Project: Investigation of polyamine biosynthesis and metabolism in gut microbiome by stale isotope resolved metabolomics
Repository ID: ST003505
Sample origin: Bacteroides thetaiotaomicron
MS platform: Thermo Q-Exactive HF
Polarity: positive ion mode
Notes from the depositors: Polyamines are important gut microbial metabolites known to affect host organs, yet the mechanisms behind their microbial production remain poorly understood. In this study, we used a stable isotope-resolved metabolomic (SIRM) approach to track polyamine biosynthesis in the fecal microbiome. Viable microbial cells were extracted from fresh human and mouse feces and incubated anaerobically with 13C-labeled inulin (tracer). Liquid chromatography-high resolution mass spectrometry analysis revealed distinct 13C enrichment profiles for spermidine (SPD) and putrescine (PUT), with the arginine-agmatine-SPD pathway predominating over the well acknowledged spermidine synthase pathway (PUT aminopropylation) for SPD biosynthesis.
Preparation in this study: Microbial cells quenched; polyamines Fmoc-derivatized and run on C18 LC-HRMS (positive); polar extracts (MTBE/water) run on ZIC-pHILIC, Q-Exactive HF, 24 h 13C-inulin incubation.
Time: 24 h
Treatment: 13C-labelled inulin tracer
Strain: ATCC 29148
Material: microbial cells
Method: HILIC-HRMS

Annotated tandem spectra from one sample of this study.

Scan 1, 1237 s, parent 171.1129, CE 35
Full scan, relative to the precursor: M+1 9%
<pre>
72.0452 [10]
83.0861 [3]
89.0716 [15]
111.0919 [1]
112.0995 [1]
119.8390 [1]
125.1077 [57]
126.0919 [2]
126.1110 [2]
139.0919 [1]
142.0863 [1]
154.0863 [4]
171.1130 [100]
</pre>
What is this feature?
Ion formula C8H15N2O2+; adduct and structure open. (p = 0.99)

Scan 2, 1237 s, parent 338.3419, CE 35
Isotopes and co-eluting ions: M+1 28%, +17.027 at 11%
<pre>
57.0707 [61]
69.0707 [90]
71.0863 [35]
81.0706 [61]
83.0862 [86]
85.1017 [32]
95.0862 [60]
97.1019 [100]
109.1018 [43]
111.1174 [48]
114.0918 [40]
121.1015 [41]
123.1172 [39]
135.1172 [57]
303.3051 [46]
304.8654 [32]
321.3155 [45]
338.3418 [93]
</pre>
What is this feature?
[M+H]+ of FA 22:1 amide, C22H43NO; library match, given at the level the spectrum supports.

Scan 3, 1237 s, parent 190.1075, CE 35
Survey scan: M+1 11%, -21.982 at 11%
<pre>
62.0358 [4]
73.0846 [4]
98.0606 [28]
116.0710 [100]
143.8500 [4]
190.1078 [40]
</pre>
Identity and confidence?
Ion formula C8H16NO4+; adduct and structure open. (p = 0.99)

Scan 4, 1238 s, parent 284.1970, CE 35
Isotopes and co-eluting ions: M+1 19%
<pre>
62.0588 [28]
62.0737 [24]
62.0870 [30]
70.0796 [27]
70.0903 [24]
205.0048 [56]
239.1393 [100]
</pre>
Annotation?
Unassigned.

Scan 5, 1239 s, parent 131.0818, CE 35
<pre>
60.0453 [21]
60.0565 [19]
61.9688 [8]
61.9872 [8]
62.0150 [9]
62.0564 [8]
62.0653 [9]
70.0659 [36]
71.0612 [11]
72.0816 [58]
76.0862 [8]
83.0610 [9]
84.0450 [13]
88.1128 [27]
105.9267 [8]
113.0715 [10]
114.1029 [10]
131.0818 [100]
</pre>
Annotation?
Ion formula C5H11N2O2+; adduct and structure open. (p = 0.97)

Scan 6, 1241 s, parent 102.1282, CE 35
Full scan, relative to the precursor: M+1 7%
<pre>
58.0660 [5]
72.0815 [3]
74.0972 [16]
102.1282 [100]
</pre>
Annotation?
Likely formula C6H15N ([M+H]+, ion C6H16N+). Likely class: Organonitrogen compounds. (p = 0.92).
Candidates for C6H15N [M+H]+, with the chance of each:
- 0.45 Triethylamine, CCN(CC)CC
- 0.55 something else

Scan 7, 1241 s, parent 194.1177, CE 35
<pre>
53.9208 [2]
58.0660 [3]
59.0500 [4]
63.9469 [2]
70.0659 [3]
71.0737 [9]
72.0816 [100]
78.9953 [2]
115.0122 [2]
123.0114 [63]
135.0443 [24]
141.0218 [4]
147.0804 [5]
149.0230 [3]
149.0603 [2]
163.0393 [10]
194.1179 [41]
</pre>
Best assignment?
Ion formula C11H16NO2+; adduct and structure open. (p = 1.00)

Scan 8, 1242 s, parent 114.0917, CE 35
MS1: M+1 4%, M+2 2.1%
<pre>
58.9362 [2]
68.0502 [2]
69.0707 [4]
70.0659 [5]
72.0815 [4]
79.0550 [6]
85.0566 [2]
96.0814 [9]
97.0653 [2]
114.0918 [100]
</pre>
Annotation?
Likely formula C6H11NO ([M+H]+, ion C6H12NO+). (p = 0.81).
Candidates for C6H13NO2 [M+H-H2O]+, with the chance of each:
- 0.08 Aminocaproic acid, NCCCCCC(=O)O
- 0.03 Leucine, CC(C)CC(N)C(=O)O
- 0.89 something else
